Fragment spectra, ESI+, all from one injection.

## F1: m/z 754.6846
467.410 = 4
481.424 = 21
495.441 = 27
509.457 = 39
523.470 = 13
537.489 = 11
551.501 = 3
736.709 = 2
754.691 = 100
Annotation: Tentative composition C46H92NO6+. tR 9.9 min.
Annotated peaks: 754.691 C46H92NO6+ precursor | 551.501 C35H67O4+ | 537.489 C34H65O4+ | 523.470 C33H63O4+ | 509.457 C32H61O4+ | 495.441 C31H59O4+ | 481.424 C30H57O4+ | 467.410 C29H55O4+

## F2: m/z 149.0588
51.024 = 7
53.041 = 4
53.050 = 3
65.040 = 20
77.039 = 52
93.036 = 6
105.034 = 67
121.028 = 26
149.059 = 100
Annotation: Composition C9H9O2+; not identified further. (p = 1.00). tR 0.6 min.
Candidates, with the chance of each: 2-Hydroxyethyl benzoate, O=C(OCCO)c1ccccc1 as [M+H-H2O]+ 0.39 | 2-phenyl-1,3-dioxolan-2-ol, OC1(c2ccccc2)OCCO1 as [M+H-H2O]+ 0.06 | Vinyl benzoate, C=COC(=O)c1ccccc1 as [M+H]+ 0.06 | Cinnamic acid, O=C(O)C=Cc1ccccc1 as [M+H]+ 0.04 | not listed 0.45
Annotated peaks: 149.059 C9H9O2+ precursor | 121.028 C7H5O2+ loss of C2H4 | 105.034 C7H5O+ loss of C2H4O | 77.039 C6H5+ loss of C3H4O2

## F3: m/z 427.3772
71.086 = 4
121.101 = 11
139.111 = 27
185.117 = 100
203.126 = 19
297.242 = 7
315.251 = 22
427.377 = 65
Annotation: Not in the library, but it fragments like Bis(2-ethylhexyl) nonanedioate (CCCCC(CC)COC(=O)CCCCCCCC(=O)OCC(CC)CCCC) offset by +14.0157 = +CH2. 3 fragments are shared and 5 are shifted. Likely C26H50O4, observed as [M+H]+. The formula is firmer than the structure. tR 5.5 min.
Annotated peaks: 427.377 C26H51O4+ precursor | 185.117 C10H17O3+ | 139.111 C9H15O+ | 121.101 C9H13+ | 71.086 C5H11+

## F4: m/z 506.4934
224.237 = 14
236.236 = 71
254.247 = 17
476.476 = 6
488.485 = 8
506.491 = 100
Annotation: Composition C33H64NO2+; not identified further. Likely class: Sphingolipids. (p = 1.00). tR 6.6 min.
Annotated peaks: 506.491 C33H64NO2+ precursor | 254.247 C16H32NO+ | 236.236 C16H30N+ | 224.237 C15H30N+

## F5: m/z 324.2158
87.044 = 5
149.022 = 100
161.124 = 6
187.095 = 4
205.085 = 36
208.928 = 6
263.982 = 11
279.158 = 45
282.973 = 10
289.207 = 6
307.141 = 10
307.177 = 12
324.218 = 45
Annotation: Composition C18H30NO4+; not identified further. (p = 0.91). tR 0.2 min.
Annotated peaks: 324.218 C18H30NO4+ precursor | 279.158 C16H23O4+ loss of C2H7N | 187.095 C9H15O4+ | 149.022 C8H5O3+ | 87.044 C4H7O2+

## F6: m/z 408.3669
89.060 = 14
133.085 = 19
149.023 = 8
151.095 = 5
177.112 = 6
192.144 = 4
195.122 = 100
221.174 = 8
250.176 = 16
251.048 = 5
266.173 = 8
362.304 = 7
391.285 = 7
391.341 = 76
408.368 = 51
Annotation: C22H50NO5+; most likely C22H46O5 as [M+NH4]+. No structure assigned. Likely class: Organooxygen compounds. (p = 0.94). tR 2.8 min.
Candidates for C22H46O5 [M+NH4]+, with the chance of each: 2-[2-[2-(2-tetradecoxyethoxy)ethoxy]ethoxy]ethanol, CCCCCCCCCCCCCCOCCOCCOCCOCCO 0.50 | not listed 0.50
Annotated peaks: 408.368 C22H50NO5+ precursor | 391.341 C22H47O5+ loss of NH3 | 221.174 C11H25O4+ | 195.122 C8H19O5+ | 151.095 C6H15O4+

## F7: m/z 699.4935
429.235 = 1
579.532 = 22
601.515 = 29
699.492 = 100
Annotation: C37H73NaO8P+; most likely C37H73O8P as [M+Na]+. No structure assigned. Likely class: Glycerophospholipids. (p = 0.99). tR 6.8 min.
Annotated peaks: 699.492 C37H73NaO8P+ precursor | 601.515 C37H70NaO4+ loss of H3PO4 | 579.532 C35H72NaO4+ | 429.235 C20H39NaO6P+

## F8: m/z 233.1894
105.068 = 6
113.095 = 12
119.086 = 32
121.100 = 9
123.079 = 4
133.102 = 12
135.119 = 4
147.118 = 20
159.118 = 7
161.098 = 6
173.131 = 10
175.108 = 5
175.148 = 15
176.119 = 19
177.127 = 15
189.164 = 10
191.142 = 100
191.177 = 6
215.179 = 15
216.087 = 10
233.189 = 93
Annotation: Composition C16H25O+; not identified further. (p = 1.00). tR 0.7 min.
Annotated peaks: 233.189 C16H25O+ precursor | 215.179 C16H23+ loss of H2O | 191.177 C14H23+ loss of C2H2O | 191.142 C13H19O+ loss of C3H6 | 189.164 C14H21+ loss of C2H4O | 177.127 C12H17O+ loss of C4H8 | 175.148 C13H19+ loss of C3H6O | 173.131 C13H17+ loss of C3H8O | 133.102 C10H13+ | 123.079 C8H11O+ | 121.100 C9H13+ | 119.086 C9H11+ | 113.095 C7H13O+

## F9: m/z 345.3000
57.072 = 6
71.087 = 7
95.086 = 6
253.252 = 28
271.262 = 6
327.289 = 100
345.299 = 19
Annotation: Composition C20H41O4+; not identified further. Likely class: Glycerolipids. (p = 1.00). tR 3.1 min.
Annotated peaks: 345.299 C20H41O4+ precursor | 327.289 C20H39O3+ loss of H2O | 271.262 C17H35O2+ loss of C3H6O2 | 253.252 C17H33O+ loss of C3H8O3 | 95.086 C7H11+

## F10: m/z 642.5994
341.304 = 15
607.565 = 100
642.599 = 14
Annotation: Tentative composition C39H80NO5+. tR 8.9 min.
Annotated peaks: 642.599 C39H80NO5+ precursor | 607.565 C39H75O4+ loss of H2O + NH3 | 341.304 C21H41O3+

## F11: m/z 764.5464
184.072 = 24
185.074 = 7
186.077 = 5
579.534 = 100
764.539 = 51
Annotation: phosphatidylserine; PS 34:0; C40H78NO10P; [M+H]+. tR 7.8 min.
Annotated peaks: 764.539 C40H79NO10P+ precursor | 579.534 C37H71O4+

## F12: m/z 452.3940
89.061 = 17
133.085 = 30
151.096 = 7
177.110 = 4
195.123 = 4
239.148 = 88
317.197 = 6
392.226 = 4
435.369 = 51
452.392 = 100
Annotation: C24H54NO6+; most likely C24H50O6 as [M+NH4]+. No structure assigned. Likely class: Organooxygen compounds. (p = 0.98). tR 2.7 min.
Candidates for C24H50O6 [M+NH4]+, with the chance of each: CCCCCCCCCCCCCCOCCOCCOCCOCCOCCO 0.43 | CCCCCCCCCCCCC(C)OCCOCCOCCOCCOCCO (in silico) 0.05 | not listed 0.52
Annotated peaks: 452.392 C24H54NO6+ precursor | 435.369 C24H51O6+ loss of NH3 | 239.148 C10H23O6+ | 195.123 C8H19O5+ | 151.096 C6H15O4+

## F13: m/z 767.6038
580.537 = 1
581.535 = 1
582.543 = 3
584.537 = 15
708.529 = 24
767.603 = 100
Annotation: Lipid SM 37:1;O2 (C42H85N2O6P, [M+Na]+); chains and positions are not fixed. (p = 0.91). tR 6.9 min.
Annotated peaks: 767.603 C42H85N2NaO6P+ precursor | 708.529 C39H76NNaO6P+ loss of C3H9N

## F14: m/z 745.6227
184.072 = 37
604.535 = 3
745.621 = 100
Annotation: Level 3: SM 37:1;O2 | C42H85N2O6P | [M+H]+. tR 6.9 min.
Annotated peaks: 745.621 C42H86N2O6P+ precursor | 184.072 C5H15NO4P+

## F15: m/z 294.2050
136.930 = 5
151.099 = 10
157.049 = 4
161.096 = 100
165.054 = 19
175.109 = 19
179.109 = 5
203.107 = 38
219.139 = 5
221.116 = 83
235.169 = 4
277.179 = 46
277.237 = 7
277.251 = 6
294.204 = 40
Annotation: Composition C17H28NO3+; not identified further. (p = 1.00). tR 1.0 min.
Annotated peaks: 294.204 C17H28NO3+ precursor | 277.179 C17H25O3+ loss of NH3 | 235.169 C15H23O2+ loss of C2H5NO | 221.116 C13H17O3+ loss of C4H11N | 165.054 C9H9O3+ | 161.096 C11H13O+

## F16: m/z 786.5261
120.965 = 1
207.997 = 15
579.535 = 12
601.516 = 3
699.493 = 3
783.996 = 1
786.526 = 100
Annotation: C40H78NNaO10P+; most likely C40H78NO10P as [M+Na]+. No structure assigned. (p = 0.97). tR 6.5 min.
Annotated peaks: 786.526 C40H78NNaO10P+ precursor | 207.997 C3H8NNaO6P+

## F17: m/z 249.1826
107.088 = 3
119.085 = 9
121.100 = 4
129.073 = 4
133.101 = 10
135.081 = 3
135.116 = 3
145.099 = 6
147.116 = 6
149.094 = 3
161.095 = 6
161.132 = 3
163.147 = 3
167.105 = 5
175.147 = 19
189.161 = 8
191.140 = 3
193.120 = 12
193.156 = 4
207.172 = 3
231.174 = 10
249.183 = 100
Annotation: Composition C16H25O2+; not identified further. (p = 1.00). tR 0.8 min.
Annotated peaks: 249.183 C16H25O2+ precursor | 231.174 C16H23O+ loss of H2O | 193.120 C12H17O2+ loss of C4H8 | 175.147 C13H19+ loss of C3H6O2 | 167.105 C10H15O2+ loss of C6H10 | 163.147 C12H19+ loss of C4H6O2 | 161.132 C12H17+ loss of C4H8O2 | 161.095 C11H13O+ loss of C5H12O | 149.094 C10H13O+ | 147.116 C11H15+ | 135.116 C10H15+ | 135.081 C9H11O+ | 133.101 C10H13+ | 121.100 C9H13+ | 119.085 C9H11+

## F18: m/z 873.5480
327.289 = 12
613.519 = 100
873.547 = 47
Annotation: Lipid PI 37:4 (C46H81O13P, [M+H]+); chains and positions are not fixed. (p = 1.00). tR 5.6 min.
Annotated peaks: 873.547 C46H82O13P+ precursor | 613.519 C40H69O4+ | 327.289 C20H39O3+

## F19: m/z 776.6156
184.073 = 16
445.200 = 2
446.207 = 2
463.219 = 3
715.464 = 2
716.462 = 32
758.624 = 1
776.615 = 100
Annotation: phosphatidylcholine; PC 35:0; C43H86NO8P; [M+H]+. tR 7.7 min.
Annotated peaks: 776.615 C43H87NO8P+ precursor | 184.073 C5H15NO4P+

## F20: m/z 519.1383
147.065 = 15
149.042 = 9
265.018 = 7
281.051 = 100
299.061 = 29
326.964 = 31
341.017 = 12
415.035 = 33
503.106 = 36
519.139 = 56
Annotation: Not annotated. tR 8.0 min.

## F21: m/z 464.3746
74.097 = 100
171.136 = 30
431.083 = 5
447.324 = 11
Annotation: No confident match or formula. tR 3.7 min.

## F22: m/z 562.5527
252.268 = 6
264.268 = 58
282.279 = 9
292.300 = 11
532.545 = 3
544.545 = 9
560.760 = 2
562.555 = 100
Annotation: [M+H-H2O]+ of Cer 18:1;O2/19:0, C37H73NO3 (rule-based lipid annotation). tR 7.7 min.
Annotated peaks: 562.555 C37H72NO2+ precursor | 544.545 C37H70NO+ loss of H2O | 532.545 C36H70NO+ loss of CH2O | 292.300 C20H38N+ | 282.279 C18H36NO+ | 264.268 C18H34N+ | 252.268 C17H34N+

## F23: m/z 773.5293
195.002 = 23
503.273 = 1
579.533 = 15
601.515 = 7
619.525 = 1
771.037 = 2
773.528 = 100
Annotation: C40H79NaO10P+; most likely C40H79O10P as [M+Na]+. No structure assigned. Likely class: Glycerophospholipids. (p = 0.93). tR 6.3 min.
Annotated peaks: 773.528 C40H79NaO10P+ precursor | 503.273 C23H45NaO8P+ | 195.002 C3H9NaO6P+

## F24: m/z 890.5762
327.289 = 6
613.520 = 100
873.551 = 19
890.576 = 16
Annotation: Composition C46H85NO13P+; not identified further. Likely class: Glycerophospholipids. (p = 0.99). tR 5.6 min.
Annotated peaks: 890.576 C46H85NO13P+ precursor | 873.551 C46H82O13P+ loss of NH3 | 327.289 C20H39O3+

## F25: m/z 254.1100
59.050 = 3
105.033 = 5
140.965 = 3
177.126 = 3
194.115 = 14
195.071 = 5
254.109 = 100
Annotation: Unknown. tR 0.5 min.

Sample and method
Sample: material: lipid standards; run type: standard; method: QTOF positive mode
Dataset: Metabolomics Workbench ST000685 - GNPS - Lipidomics analysis for human liver cell lines
Tags: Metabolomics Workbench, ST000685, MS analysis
